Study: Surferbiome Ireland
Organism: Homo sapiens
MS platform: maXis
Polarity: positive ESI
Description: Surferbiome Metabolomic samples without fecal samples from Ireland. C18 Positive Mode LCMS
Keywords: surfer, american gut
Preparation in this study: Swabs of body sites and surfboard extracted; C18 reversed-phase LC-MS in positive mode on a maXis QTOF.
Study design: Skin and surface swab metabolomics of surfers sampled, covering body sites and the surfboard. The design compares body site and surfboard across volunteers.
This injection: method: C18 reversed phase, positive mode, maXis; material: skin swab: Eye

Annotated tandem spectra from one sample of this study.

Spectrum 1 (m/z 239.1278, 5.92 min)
163.075:100[C10H11O2+ (loss of C3H8O2)] 105.033:47[C7H5O+] 177.127:14[C12H17O+ (loss of CH2O3)] 106.039:12 117.090:12 195.185:11 222.211:11 180.111:11 95.084:11 223.173:11 164.080:10 195.054:10 193.199:10 111.120:9 124.122:9 152.095:9 149.056:9 99.087:8 227.070:8 167.106:7[C10H15O2+ (loss of C3H4O2)] 133.083:6 121.060:6
Annotation: C13H19O4+; most likely C13H18O4 as [M+H]+. No structure assigned. Likely class: Benzene and substituted derivatives. Confidence 0.93.
Structure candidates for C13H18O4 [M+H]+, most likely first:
37% 1-(2-hydroxypropoxy)propan-2-yl benzoate, CC(O)COCC(C)OC(=O)c1ccccc1
9% 1-(1-hydroxypropan-2-yloxy)propan-2-yl benzoate, CC(CO)OCC(C)OC(=O)c1ccccc1
54% none of these

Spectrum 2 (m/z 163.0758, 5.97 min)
163.076:100[precursor] 105.033:56[C7H5O+ (loss of C3H6O)] 106.037:5
Annotation: Composition C10H11O2+; not identified further. May be an in-source fragment. Confidence 1.00.

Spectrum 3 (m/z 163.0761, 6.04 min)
163.075:100[precursor] 105.033:66[C7H5O+ (loss of C3H6O)] 106.035:11 123.048:3
Annotation: Composition C10H11O2+; not identified further. Confidence 1.00.
Structure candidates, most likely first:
21% Allyl benzoate, C=CCOC(=O)c1ccccc1 as [M+H]+
11% Benzoylacetone, CC(=O)CC(=O)c1ccccc1 as [M+H]+
6% 3-hydroxypropyl benzoate, O=C(OCCCO)c1ccccc1 as [M+H-H2O]+
62% none of these

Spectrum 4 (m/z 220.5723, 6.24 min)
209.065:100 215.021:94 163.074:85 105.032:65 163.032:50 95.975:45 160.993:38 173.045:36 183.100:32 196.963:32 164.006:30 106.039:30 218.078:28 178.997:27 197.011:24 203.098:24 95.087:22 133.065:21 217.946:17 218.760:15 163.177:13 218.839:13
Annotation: No confident match or formula.

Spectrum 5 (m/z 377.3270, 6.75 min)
377.328:100[precursor] 195.123:68[C8H19O5+] 133.086:17 89.059:12 177.114:12 363.312:9[C20H43O5+ (loss of CH2)] 99.116:9 85.099:7 196.123:7 107.069:7 111.117:6[C8H15+] 127.148:6[C9H19+] 113.132:5[C8H17+] 97.102:5[C7H13+] 272.265:4 315.290:4[C19H39O3+ (loss of C2H6O2)] 271.265:4[C17H35O2+] 195.163:4 134.094:4 124.033:3 117.089:3 251.278:3
Annotation: C21H45O5+; most likely C21H44O5 as [M+H]+. No structure assigned. Likely class: Organooxygen compounds. Confidence 0.92.
Structure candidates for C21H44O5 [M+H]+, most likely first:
43% 2-[2-[2-(2-tridecoxyethoxy)ethoxy]ethoxy]ethanol, CCCCCCCCCCCCCOCCOCCOCCOCCO
5% 2-[2-[2-[2-(11-methyldodecoxy)ethoxy]ethoxy]ethoxy]ethanol, CC(C)CCCCCCCCCCOCCOCCOCCOCCO
52% none of these

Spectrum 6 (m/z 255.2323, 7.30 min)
237.220:100[C16H29O+ (loss of H2O)] 219.210:70[C16H27+ (loss of 2 H2O)] 255.232:54[precursor] 97.102:27[C7H13+] 135.116:25[C10H15+] 153.126:22 143.107:21[C8H15O2+] 220.214:21 95.085:21[C7H11+] 83.085:20[C6H11+] 121.101:19[C9H13+] 238.228:19 199.170:19[C12H23O2+ (loss of C4H8)] 125.094:18 139.113:18[C9H15O+] 163.147:17 171.140:17 185.153:17[C11H21O2+ (loss of C5H10)] 149.132:17 167.142:15 168.148:15 97.065:14[C6H9O+]
Annotation: Composition C16H31O2+; not identified further. Confidence 1.00.

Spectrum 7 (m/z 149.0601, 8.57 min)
149.060:100[precursor] 105.033:31[C7H5O+ (loss of C2H4O)] 121.029:22[C7H5O2+ (loss of C2H4)] 119.097:17
Annotation: C9H9O2+; most likely C9H8O2 as [M+H]+. No structure assigned. Confidence 0.93.
Structure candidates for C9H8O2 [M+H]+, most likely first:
25% Vinyl benzoate, C=COC(=O)c1ccccc1
14% 6,7-didehydro-3,4-dihydro-2H-benzo[b][1,4]dioxepine, c1ccc2c(c#1)OCCCO2
61% none of these

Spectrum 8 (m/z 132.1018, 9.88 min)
132.102:100[precursor] 86.096:73[C5H12N+ (loss of CH2O2)] 111.886:17
Annotation: C6H14NO2+; most likely C6H13NO2 as [M+H]+. No structure assigned. Likely class: Carboxylic acids and derivatives. Confidence 0.95.
Structure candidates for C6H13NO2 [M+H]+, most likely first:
26% Isoleucine, CCC(C)C(N)C(=O)O
5% Leucine, CC(C)CC(N)C(=O)O
69% none of these

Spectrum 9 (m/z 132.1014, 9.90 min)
132.102:100[precursor] 86.096:60[C5H12N+ (loss of CH2O2)] 89.070:18
Annotation: C6H14NO2+; most likely C6H13NO2 as [M+H]+. No structure assigned. Likely class: Carboxylic acids and derivatives. Confidence 0.99.
Structure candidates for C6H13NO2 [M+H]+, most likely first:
13% Leucine, CC(C)CC(N)C(=O)O
7% Isoleucine, CCC(C)C(N)C(=O)O
80% none of these
